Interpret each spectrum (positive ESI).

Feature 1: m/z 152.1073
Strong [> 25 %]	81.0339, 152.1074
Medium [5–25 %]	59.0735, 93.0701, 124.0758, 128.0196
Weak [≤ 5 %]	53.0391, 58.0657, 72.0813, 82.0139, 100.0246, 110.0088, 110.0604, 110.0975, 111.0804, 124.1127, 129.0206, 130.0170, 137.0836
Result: Ion formula C9H14NO+; adduct and structure open. tR 3.5 min.
Annotated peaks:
53.0391 C4H5+ (C5H9NO lost)
58.0657 C3H8N+ (C6H6O lost)
72.0813 C4H10N+ (C5H4O lost)
81.0339 C5H5O+ (C4H9N lost)
93.0701 C7H9+ (C2H5NO lost)
110.0604 C6H8NO+ (C3H6 lost)
110.0975 C7H12N+ (C2H2O lost)
111.0804 C7H11O+ (C2H3N lost)
124.0758 C7H10NO+ (C2H4 lost)
124.1127 C8H14N+ (CO lost)
137.0836 C8H11NO+•
152.1074 C9H14NO+ (precursor)

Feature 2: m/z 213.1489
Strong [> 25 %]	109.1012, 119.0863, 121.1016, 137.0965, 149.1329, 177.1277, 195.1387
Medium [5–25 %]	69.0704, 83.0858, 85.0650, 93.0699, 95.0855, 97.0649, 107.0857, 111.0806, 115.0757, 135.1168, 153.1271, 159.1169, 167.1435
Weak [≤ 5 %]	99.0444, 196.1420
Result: C12H21O3+; most likely C12H20O3 as [M+H]+. No structure assigned. tR 3.7 min.
Annotated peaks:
69.0704 C5H9+ (C7H12O3 lost)
83.0858 C6H11+ (C6H10O3 lost)
85.0650 C5H9O+ (C7H12O2 lost)
93.0699 C7H9+ (C5H12O3 lost)
95.0855 C7H11+ (C5H10O3 lost)
97.0649 C6H9O+ (C6H12O2 lost)
99.0444 C5H7O2+ (C7H14O lost)
107.0857 C8H11+ (C4H10O3 lost)
109.1012 C8H13+ (C4H8O3 lost)
111.0806 C7H11O+ (C5H10O2 lost)
115.0757 C6H11O2+ (C6H10O lost)
119.0863 C9H11+ (C3H10O3 lost)
121.1016 C9H13+ (C3H8O3 lost)
135.1168 C10H15+ (C2H6O3 lost)
137.0965 C9H13O+ (C3H8O2 lost)
149.1329 C11H17+ (CH2O2 + H2O lost)
153.1271 C10H17O+ (C2H4O2 lost)
159.1169 C12H15+ (3 H2O lost)
167.1435 C11H19O+ (CH2O2 lost)
177.1277 C12H17O+ (2 H2O lost)
195.1387 C12H19O2+ (H2O lost)

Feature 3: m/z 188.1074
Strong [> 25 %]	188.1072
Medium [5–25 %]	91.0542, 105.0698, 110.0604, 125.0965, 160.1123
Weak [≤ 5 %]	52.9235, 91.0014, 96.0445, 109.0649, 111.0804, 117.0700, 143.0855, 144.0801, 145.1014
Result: Ion formula C12H14NO+; adduct and structure open. tR 3.6 min.
Annotated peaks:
91.0542 C7H7+ (C5H7NO lost)
96.0445 C5H6NO+ (C7H8 lost)
105.0698 C8H9+ (C4H5NO lost)
109.0649 C7H9O+ (C5H5N lost)
110.0604 C6H8NO+ (C6H6 lost)
111.0804 C7H11O+ (C5H3N lost)
117.0700 C9H9+ (C3H5NO lost)
143.0855 C11H11+ (CH3NO lost)
145.1014 C11H13+ (HNCO lost)
160.1123 C11H14N+ (CO lost)
188.1072 C12H14NO+ (precursor)

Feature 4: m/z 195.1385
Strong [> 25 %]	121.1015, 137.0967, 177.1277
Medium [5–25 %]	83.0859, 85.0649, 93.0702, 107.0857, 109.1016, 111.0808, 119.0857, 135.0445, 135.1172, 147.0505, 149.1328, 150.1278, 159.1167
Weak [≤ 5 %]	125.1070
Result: Ion formula C12H19O2+; adduct and structure open. tR 3.7 min.
Annotated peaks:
83.0859 C6H11+ (C6H8O2 lost)
85.0649 C5H9O+ (C7H10O lost)
93.0702 C7H9+ (C5H10O2 lost)
107.0857 C8H11+ (C4H8O2 lost)
109.1016 C8H13+ (C4H6O2 lost)
111.0808 C7H11O+ (C5H8O lost)
119.0857 C9H11+ (C3H8O2 lost)
121.1015 C9H13+ (C3H6O2 lost)
135.1172 C10H15+ (C2H4O2 lost)
137.0967 C9H13O+ (C3H6O lost)
149.1328 C11H17+ (CH2O2 lost)
159.1167 C12H15+ (2 H2O lost)
177.1277 C12H17O+ (H2O lost)

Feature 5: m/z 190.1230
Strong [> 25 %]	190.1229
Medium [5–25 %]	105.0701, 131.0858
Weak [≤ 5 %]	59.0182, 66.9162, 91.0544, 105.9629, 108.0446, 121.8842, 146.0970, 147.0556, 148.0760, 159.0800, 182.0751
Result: Ion formula C12H16NO+; adduct and structure open. tR 3.6 min.
Annotated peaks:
91.0544 C7H7+ (C5H9NO lost)
105.0701 C8H9+ (C4H7NO lost)
108.0446 C6H6NO+ (C6H10 lost)
131.0858 C10H11+ (C2H5NO lost)
146.0970 C10H12N+ (C2H4O lost)
148.0760 C9H10NO+ (C3H6 lost)
159.0800 C11H11O+ (CH5N lost)
190.1229 C12H16NO+ (precursor)

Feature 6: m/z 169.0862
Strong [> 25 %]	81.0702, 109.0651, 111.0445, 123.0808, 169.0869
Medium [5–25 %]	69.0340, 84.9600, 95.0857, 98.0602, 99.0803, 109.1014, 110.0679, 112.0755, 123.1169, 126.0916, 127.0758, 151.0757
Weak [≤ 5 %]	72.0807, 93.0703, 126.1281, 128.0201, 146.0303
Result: Ion formula C9H13O3+; adduct and structure open. tR 3.5 min.
Annotated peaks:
69.0340 C4H5O+ (C5H8O2 lost)
81.0702 C6H9+ (C3H4O3 lost)
93.0703 C7H9+ (C2H4O3 lost)
95.0857 C7H11+ (C2H2O3 lost)
99.0803 C6H11O+ (C3H2O2 lost)
109.0651 C7H9O+ (C2H4O2 lost)
111.0445 C6H7O2+ (C3H6O lost)
123.0808 C8H11O+ (CH2O2 lost)
127.0758 C7H11O2+ (C2H2O lost)
151.0757 C9H11O2+ (H2O lost)
169.0869 C9H13O3+ (precursor)

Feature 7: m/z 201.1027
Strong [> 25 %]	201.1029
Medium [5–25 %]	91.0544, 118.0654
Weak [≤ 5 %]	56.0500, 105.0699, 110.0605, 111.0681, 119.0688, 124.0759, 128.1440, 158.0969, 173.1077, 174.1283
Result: C12H13N2O+; most likely C12H12N2O as [M+H]+. No structure assigned. tR 3.8 min.
Annotated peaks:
56.0500 C3H6N+ (C9H7NO lost)
91.0544 C7H7+ (C5H6N2O lost)
105.0699 C8H9+ (C4H4N2O lost)
110.0605 C6H8NO+ (C6H5N lost)
118.0654 C8H8N+ (C4H5NO lost)
124.0759 C7H10NO+ (C5H3N lost)
158.0969 C11H12N+ (HNCO lost)
173.1077 C11H13N2+ (CO lost)
201.1029 C12H13N2O+ (precursor)
Possible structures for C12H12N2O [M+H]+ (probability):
4-benzylidene-2-ethyl-1H-imidazol-5-one, CCC1=NC(=Cc2ccccc2)C(=O)N1 0.38
not listed 0.62

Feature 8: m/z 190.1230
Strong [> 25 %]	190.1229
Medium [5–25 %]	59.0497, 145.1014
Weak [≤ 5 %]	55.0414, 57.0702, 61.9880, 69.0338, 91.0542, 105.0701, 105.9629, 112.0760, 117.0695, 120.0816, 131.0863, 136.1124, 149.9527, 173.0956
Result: Ion formula C12H16NO+; adduct and structure open. tR 3.8 min.
Annotated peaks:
57.0702 C4H9+ (C8H7NO lost)
59.0497 C3H7O+ (C9H9N lost)
69.0338 C4H5O+ (C8H11N lost)
91.0542 C7H7+ (C5H9NO lost)
105.0701 C8H9+ (C4H7NO lost)
112.0760 C6H10NO+ (C6H6 lost)
117.0695 C9H9+ (C3H7NO lost)
120.0816 C8H10N+ (C4H6O lost)
131.0863 C10H11+ (C2H5NO lost)
136.1124 C9H14N+ (C3H2O lost)
145.1014 C11H13+ (CH3NO lost)
190.1229 C12H16NO+ (precursor)

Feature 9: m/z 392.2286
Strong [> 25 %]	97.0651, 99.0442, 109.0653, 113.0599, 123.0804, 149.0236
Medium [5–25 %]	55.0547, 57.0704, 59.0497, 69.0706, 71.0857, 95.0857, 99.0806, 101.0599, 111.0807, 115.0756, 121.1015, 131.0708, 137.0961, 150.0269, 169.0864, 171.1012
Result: C18H34NO8+; most likely C18H30O8 as [M+NH4]+. No structure assigned. tR 3.8 min.
Annotated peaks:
55.0547 C4H7+
57.0704 C4H9+
59.0497 C3H7O+
69.0706 C5H9+
71.0857 C5H11+
95.0857 C7H11+
97.0651 C6H9O+
99.0442 C5H7O2+
99.0806 C6H11O+
101.0599 C5H9O2+
109.0653 C7H9O+
111.0807 C7H11O+
113.0599 C6H9O2+
115.0756 C6H11O2+
121.1015 C9H13+
123.0804 C8H11O+
131.0708 C6H11O3+
137.0961 C9H13O+
149.0236 C8H5O3+
169.0864 C9H13O3+
171.1012 C9H15O3+

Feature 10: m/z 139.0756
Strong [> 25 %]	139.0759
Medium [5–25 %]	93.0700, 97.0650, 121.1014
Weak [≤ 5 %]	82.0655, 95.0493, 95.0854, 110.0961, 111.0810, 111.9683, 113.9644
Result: Ion formula C8H11O2+; adduct and structure open. tR 3.5 min.
Annotated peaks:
93.0700 C7H9+ (CH2O2 lost)
95.0493 C6H7O+ (C2H4O lost)
95.0854 C7H11+ (CO2 lost)
97.0650 C6H9O+ (C2H2O lost)
111.0810 C7H11O+ (CO lost)
139.0759 C8H11O2+ (precursor)
Possible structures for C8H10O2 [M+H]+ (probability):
2-Acetyl-3,5-dimethylfuran, CC(=O)c1oc(C)cc1C 0.09
3-Acetyl-2,5-dimethylfuran, CC(=O)c1cc(C)oc1C 0.07
1-(4,5-dimethylfuran-2-yl)ethanone, CC(=O)c1cc(C)c(C)o1 0.04
[(E)-hex-2-en-4-ynyl] acetate, CC#CC=CCOC(C)=O 0.03
not listed 0.77

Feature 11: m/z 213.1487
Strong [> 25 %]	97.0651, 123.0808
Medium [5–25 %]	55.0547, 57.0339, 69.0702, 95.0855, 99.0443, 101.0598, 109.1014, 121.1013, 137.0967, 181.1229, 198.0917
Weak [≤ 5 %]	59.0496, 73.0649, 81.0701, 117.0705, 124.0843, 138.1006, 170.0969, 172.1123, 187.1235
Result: Ion formula C12H21O3+; adduct and structure open. tR 3.6 min.
Annotated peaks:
55.0547 C4H7+ (C8H14O3 lost)
57.0339 C3H5O+ (C9H16O2 lost)
59.0496 C3H7O+ (C9H14O2 lost)
69.0702 C5H9+ (C7H12O3 lost)
73.0649 C4H9O+ (C8H12O2 lost)
81.0701 C6H9+ (C6H12O3 lost)
95.0855 C7H11+ (C5H10O3 lost)
97.0651 C6H9O+ (C6H12O2 lost)
99.0443 C5H7O2+ (C7H14O lost)
101.0598 C5H9O2+ (C7H12O lost)
109.1014 C8H13+ (C4H8O3 lost)
117.0705 C9H9+ (C3H12O3 lost)
121.1013 C9H13+ (C3H8O3 lost)
123.0808 C8H11O+ (C4H10O2 lost)
137.0967 C9H13O+ (C3H8O2 lost)
181.1229 C11H17O2+ (CH4O lost)

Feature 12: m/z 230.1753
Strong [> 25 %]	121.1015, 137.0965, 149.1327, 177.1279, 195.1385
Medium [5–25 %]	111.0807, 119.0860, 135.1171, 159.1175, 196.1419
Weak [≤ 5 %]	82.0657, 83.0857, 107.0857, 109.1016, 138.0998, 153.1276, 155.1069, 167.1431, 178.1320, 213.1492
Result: C12H24NO3+; most likely C12H20O3 as [M+NH4]+. No structure assigned. Likely class: Lactones. tR 3.7 min.
Annotated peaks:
109.1016 C8H13+ (C4H11NO3 lost)
111.0807 C7H11O+ (C5H13NO2 lost)
119.0860 C9H11+ (C3H13NO3 lost)
121.1015 C9H13+ (C3H11NO3 lost)
135.1171 C10H15+ (C2H9NO3 lost)
137.0965 C9H13O+ (C3H11NO2 lost)
149.1327 C11H17+ (CH7NO3 lost)
153.1276 C10H17O+ (C2H7NO2 lost)
159.1175 C12H15+ (H9NO3 lost)
177.1279 C12H17O+ (2 H2O + NH3 lost)
195.1385 C12H19O2+ (H2O + NH3 lost)

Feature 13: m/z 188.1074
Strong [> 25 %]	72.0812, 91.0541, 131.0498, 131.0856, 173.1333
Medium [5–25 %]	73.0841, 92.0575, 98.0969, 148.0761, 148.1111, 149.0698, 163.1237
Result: Ion formula probably C12H14NO+. tR 3.5 min.
Annotated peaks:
72.0812 C4H10N+ (C8H4O lost)
91.0541 C7H7+ (C5H7NO lost)
131.0498 C9H7O+ (C3H7N lost)
131.0856 C10H11+ (C2H3NO lost)
148.0761 C9H10NO+ (C3H4 lost)

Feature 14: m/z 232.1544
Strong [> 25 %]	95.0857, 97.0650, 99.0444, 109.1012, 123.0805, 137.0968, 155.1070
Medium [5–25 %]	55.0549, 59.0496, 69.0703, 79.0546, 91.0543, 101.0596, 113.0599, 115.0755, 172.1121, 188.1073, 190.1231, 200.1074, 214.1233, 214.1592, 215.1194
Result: C11H22NO4+; most likely C11H18O4 as [M+NH4]+. No structure assigned. tR 3.6 min.
Annotated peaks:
55.0549 C4H7+ (C7H15NO4 lost)
59.0496 C3H7O+ (C8H15NO3 lost)
69.0703 C5H9+ (C6H13NO4 lost)
79.0546 C6H7+ (C5H15NO4 lost)
91.0543 C7H7+ (C4H15NO4 lost)
95.0857 C7H11+ (C4H11NO4 lost)
97.0650 C6H9O+ (C5H13NO3 lost)
99.0444 C5H7O2+ (C6H15NO2 lost)
101.0596 C5H9O2+ (C6H13NO2 lost)
109.1012 C8H13+ (C3H9NO4 lost)
113.0599 C6H9O2+ (C5H13NO2 lost)
115.0755 C6H11O2+ (C5H11NO2 lost)
123.0805 C8H11O+ (C3H11NO3 lost)
137.0968 C9H13O+ (C2H9NO3 lost)
155.1070 C9H15O2+ (C2H7NO2 lost)

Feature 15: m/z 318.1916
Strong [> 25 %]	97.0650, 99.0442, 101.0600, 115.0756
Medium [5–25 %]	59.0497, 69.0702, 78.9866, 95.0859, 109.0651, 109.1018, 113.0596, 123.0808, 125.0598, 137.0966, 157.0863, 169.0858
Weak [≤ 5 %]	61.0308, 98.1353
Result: C15H28NO6+; most likely C15H24O6 as [M+NH4]+. No structure assigned. tR 3.5 min.
Annotated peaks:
59.0497 C3H7O+
69.0702 C5H9+
95.0859 C7H11+
97.0650 C6H9O+
99.0442 C5H7O2+
101.0600 C5H9O2+
109.0651 C7H9O+
109.1018 C8H13+
113.0596 C6H9O2+
115.0756 C6H11O2+
123.0808 C8H11O+ (C7H17NO5 lost)
125.0598 C7H9O2+ (C8H19NO4 lost)
137.0966 C9H13O+ (C6H15NO5 lost)
157.0863 C8H13O3+ (C7H15NO3 lost)
169.0858 C9H13O3+ (C6H15NO3 lost)
Possible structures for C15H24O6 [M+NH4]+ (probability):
CC=COC1C(C2COC(C)(C)O2)OC2OC(C)(C)OC21 0.12
not listed 0.88

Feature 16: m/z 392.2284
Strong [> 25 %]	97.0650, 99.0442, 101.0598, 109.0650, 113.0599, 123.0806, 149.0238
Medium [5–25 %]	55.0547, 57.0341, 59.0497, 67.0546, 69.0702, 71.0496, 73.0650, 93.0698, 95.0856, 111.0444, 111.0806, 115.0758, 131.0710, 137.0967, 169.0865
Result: C18H34NO8+; most likely C18H30O8 as [M+NH4]+. No structure assigned. tR 3.7 min.
Annotated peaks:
55.0547 C4H7+
57.0341 C3H5O+
59.0497 C3H7O+
67.0546 C5H7+
69.0702 C5H9+
71.0496 C4H7O+
73.0650 C4H9O+
93.0698 C7H9+
95.0856 C7H11+
97.0650 C6H9O+
99.0442 C5H7O2+
101.0598 C5H9O2+
109.0650 C7H9O+
111.0444 C6H7O2+
111.0806 C7H11O+
113.0599 C6H9O2+
115.0758 C6H11O2+
123.0806 C8H11O+
131.0710 C6H11O3+
137.0967 C9H13O+
149.0238 C8H5O3+
169.0865 C9H13O3+
Possible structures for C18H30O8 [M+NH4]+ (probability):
CC(OCC1CO1)C(OCC1CO1)C(OCC1CO1)C(C)OCC1CO1 0.07
C(OCC(COCC1CO1)C(COCC1CO1)COCC1CO1)C1CO1 0.04
not listed 0.89

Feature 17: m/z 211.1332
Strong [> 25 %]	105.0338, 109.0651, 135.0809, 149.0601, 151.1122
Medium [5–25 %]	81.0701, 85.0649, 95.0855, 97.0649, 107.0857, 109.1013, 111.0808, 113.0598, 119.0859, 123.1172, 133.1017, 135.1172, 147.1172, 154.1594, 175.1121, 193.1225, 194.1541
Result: Ion formula C12H19O3+; adduct and structure open. tR 3.5 min.
Annotated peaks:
81.0701 C6H9+ (C6H10O3 lost)
85.0649 C5H9O+ (C7H10O2 lost)
95.0855 C7H11+ (C5H8O3 lost)
97.0649 C6H9O+ (C6H10O2 lost)
105.0338 C7H5O+ (C5H14O2 lost)
107.0857 C8H11+ (C4H8O3 lost)
109.0651 C7H9O+ (C5H10O2 lost)
109.1013 C8H13+ (C4H6O3 lost)
111.0808 C7H11O+ (C5H8O2 lost)
113.0598 C6H9O2+ (C6H10O lost)
119.0859 C9H11+ (C3H8O3 lost)
123.1172 C9H15+ (C3H4O3 lost)
133.1017 C10H13+ (C2H6O3 lost)
135.0809 C9H11O+ (C3H8O2 lost)
135.1172 C10H15+ (C2H4O3 lost)
147.1172 C11H15+ (CH2O2 + H2O lost)
149.0601 C9H9O2+ (C3H10O lost)
151.1122 C10H15O+ (C2H4O2 lost)
175.1121 C12H15O+ (2 H2O lost)
193.1225 C12H17O2+ (H2O lost)

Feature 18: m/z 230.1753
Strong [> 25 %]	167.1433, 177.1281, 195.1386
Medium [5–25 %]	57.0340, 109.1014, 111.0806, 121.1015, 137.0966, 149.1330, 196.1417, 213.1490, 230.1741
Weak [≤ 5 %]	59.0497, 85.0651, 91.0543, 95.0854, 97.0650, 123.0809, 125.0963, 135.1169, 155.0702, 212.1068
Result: C12H24NO3+; most likely C12H20O3 as [M+NH4]+. No structure assigned. Likely class: Lactones. tR 3.8 min.
Annotated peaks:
57.0340 C3H5O+ (C9H19NO2 lost)
109.1014 C8H13+ (C4H11NO3 lost)
111.0806 C7H11O+ (C5H13NO2 lost)
121.1015 C9H13+ (C3H11NO3 lost)
123.0809 C8H11O+ (C4H13NO2 lost)
135.1169 C10H15+ (C2H9NO3 lost)
137.0966 C9H13O+ (C3H11NO2 lost)
149.1330 C11H17+ (CH7NO3 lost)
167.1433 C11H19O+ (CH5NO2 lost)
177.1281 C12H17O+ (2 H2O + NH3 lost)
195.1386 C12H19O2+ (H2O + NH3 lost)
213.1490 C12H21O3+ (NH3 lost)
230.1741 C12H24NO3+ (precursor)

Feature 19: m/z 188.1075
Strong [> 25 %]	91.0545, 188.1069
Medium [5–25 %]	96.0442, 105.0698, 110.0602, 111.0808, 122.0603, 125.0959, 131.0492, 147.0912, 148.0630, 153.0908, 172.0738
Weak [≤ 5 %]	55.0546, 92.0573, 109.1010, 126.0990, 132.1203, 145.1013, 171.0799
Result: Ion formula C12H14NO+; adduct and structure open. tR 3.5 min.
Annotated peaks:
55.0546 C4H7+ (C8H7NO lost)
91.0545 C7H7+ (C5H7NO lost)
96.0442 C5H6NO+ (C7H8 lost)
105.0698 C8H9+ (C4H5NO lost)
110.0602 C6H8NO+ (C6H6 lost)
111.0808 C7H11O+ (C5H3N lost)
122.0603 C7H8NO+ (C5H6 lost)
131.0492 C9H7O+ (C3H7N lost)
145.1013 C11H13+ (HNCO lost)
188.1069 C12H14NO+ (precursor)

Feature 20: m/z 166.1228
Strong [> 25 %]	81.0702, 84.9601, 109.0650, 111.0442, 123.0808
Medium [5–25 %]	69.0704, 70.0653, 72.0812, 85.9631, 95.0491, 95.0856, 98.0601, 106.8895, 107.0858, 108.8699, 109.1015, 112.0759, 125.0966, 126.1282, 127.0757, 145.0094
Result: Ion formula C10H16NO+; adduct and structure open. tR 3.5 min.
Annotated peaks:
69.0704 C5H9+ (C5H7NO lost)
70.0653 C4H8N+ (C6H8O lost)
72.0812 C4H10N+ (C6H6O lost)
81.0702 C6H9+ (C4H7NO lost)
95.0491 C6H7O+ (C4H9N lost)
95.0856 C7H11+ (C3H5NO lost)
98.0601 C5H8NO+ (C5H8 lost)
107.0858 C8H11+ (C2H5NO lost)
109.0650 C7H9O+ (C3H7N lost)
109.1015 C8H13+ (C2H3NO lost)
112.0759 C6H10NO+ (C4H6 lost)
123.0808 C8H11O+ (C2H5N lost)
125.0966 C8H13O+ (C2H3N lost)

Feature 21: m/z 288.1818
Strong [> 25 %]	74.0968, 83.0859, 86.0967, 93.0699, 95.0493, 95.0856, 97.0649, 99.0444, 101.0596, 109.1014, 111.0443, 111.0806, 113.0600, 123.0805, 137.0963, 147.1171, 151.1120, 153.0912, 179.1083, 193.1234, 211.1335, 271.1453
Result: Ion formula C14H26NO5+; adduct and structure open. tR 3.7 min.
Annotated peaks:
83.0859 C6H11+
93.0699 C7H9+ (C7H17NO5 lost)
95.0493 C6H7O+ (C8H19NO4 lost)
95.0856 C7H11+ (C7H15NO5 lost)
97.0649 C6H9O+ (C8H17NO4 lost)
99.0444 C5H7O2+ (C9H19NO3 lost)
101.0596 C5H9O2+ (C9H17NO3 lost)
109.1014 C8H13+ (C6H13NO5 lost)
111.0443 C6H7O2+ (C8H19NO3 lost)
111.0806 C7H11O+ (C7H15NO4 lost)
113.0600 C6H9O2+ (C8H17NO3 lost)
123.0805 C8H11O+ (C6H15NO4 lost)
137.0963 C9H13O+ (C5H13NO4 lost)
147.1171 C11H15+ (C3H11NO5 lost)
151.1120 C10H15O+ (C4H11NO4 lost)
153.0912 C9H13O2+ (C5H13NO3 lost)
193.1234 C12H17O2+ (C2H9NO3 lost)
211.1335 C12H19O3+ (C2H7NO2 lost)

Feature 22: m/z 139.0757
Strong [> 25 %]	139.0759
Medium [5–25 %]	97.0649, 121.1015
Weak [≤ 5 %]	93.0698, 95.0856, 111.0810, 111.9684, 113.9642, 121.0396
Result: Ion formula C8H11O2+; adduct and structure open. tR 3.7 min.
Annotated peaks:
93.0698 C7H9+ (CH2O2 lost)
95.0856 C7H11+ (CO2 lost)
97.0649 C6H9O+ (C2H2O lost)
111.0810 C7H11O+ (CO lost)
139.0759 C8H11O2+ (precursor)
Possible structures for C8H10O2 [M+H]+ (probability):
Anisyl alcohol, COc1ccc(CO)cc1 0.05
[(E)-hex-2-en-4-ynyl] acetate, CC#CC=CCOC(C)=O 0.04
3-Acetyl-2,5-dimethylfuran, CC(=O)c1cc(C)oc1C 0.03
not listed 0.88

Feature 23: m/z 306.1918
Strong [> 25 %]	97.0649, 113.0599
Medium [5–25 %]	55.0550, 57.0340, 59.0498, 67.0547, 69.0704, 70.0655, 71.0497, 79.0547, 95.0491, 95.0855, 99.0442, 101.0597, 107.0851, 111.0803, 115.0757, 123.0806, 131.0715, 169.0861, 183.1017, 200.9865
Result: C14H28NO6+; most likely C14H24O6 as [M+NH4]+. No structure assigned. tR 3.5 min.
Annotated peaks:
55.0550 C4H7+
57.0340 C3H5O+
59.0498 C3H7O+
67.0547 C5H7+
69.0704 C5H9+
71.0497 C4H7O+
79.0547 C6H7+
95.0491 C6H7O+
95.0855 C7H11+
97.0649 C6H9O+
99.0442 C5H7O2+
101.0597 C5H9O2+
107.0851 C8H11+ (C6H17NO6 lost)
111.0803 C7H11O+ (C7H17NO5 lost)
113.0599 C6H9O2+ (C8H19NO4 lost)
115.0757 C6H11O2+ (C8H17NO4 lost)
123.0806 C8H11O+ (C6H17NO5 lost)
131.0715 C6H11O3+ (C8H17NO3 lost)

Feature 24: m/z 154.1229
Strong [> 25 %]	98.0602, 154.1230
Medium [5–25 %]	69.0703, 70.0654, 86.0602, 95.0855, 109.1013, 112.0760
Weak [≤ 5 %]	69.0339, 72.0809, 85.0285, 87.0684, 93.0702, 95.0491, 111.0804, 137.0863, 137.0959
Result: Ion formula C9H16NO+; adduct and structure open. tR 3.5 min.
Annotated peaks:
69.0703 C5H9+ (C4H7NO lost)
70.0654 C4H8N+ (C5H8O lost)
86.0602 C4H8NO+ (C5H8 lost)
95.0855 C7H11+ (C2H5NO lost)
98.0602 C5H8NO+ (C4H8 lost)
109.1013 C8H13+ (CH3NO lost)
111.0804 C7H11O+ (C2H5N lost)
112.0760 C6H10NO+ (C3H6 lost)
137.0959 C9H13O+ (NH3 lost)
154.1230 C9H16NO+ (precursor)

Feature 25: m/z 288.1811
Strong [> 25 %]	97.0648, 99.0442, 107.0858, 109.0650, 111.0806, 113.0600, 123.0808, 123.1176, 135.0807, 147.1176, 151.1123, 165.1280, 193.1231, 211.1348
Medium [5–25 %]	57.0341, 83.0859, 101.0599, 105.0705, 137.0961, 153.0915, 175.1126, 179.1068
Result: C14H26NO5+; most likely C14H22O5 as [M+NH4]+. No structure assigned. tR 3.8 min.
Annotated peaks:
57.0341 C3H5O+
83.0859 C6H11+
97.0648 C6H9O+ (C8H17NO4 lost)
99.0442 C5H7O2+ (C9H19NO3 lost)
101.0599 C5H9O2+ (C9H17NO3 lost)
105.0705 C8H9+ (C6H17NO5 lost)
107.0858 C8H11+ (C6H15NO5 lost)
109.0650 C7H9O+ (C7H17NO4 lost)
111.0806 C7H11O+ (C7H15NO4 lost)
113.0600 C6H9O2+ (C8H17NO3 lost)
123.0808 C8H11O+ (C6H15NO4 lost)
123.1176 C9H15+ (C5H11NO5 lost)
135.0807 C9H11O+ (C5H15NO4 lost)
137.0961 C9H13O+ (C5H13NO4 lost)
147.1176 C11H15+ (C3H11NO5 lost)
151.1123 C10H15O+ (C4H11NO4 lost)
153.0915 C9H13O2+ (C5H13NO3 lost)
165.1280 C11H17O+ (C3H9NO4 lost)
175.1126 C12H15O+ (C2H11NO4 lost)
179.1068 C11H15O2+ (C3H11NO3 lost)
193.1231 C12H17O2+ (C2H9NO3 lost)
Possible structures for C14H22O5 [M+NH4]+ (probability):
CC(=O)OCC=C(C)C1OC(=O)C(C)(C)C(O)C1C 0.06
Botrylactone, CC1CC2(C)OC(C)(C1O)C1(C)OC(=O)C(C)C2O1 0.04
CC(=O)OC1CCC2(C)OC(=O)CCC2OC1(C)C 0.04
not listed 0.86

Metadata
Source: Homo sapiens
Acquired on: Q Exactive
Material: tooth crown (enamel and dentin)
Method: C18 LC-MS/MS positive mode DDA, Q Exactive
Treatment: hydrogen peroxide bleaching
Project: phase 3 300 human teeth samples
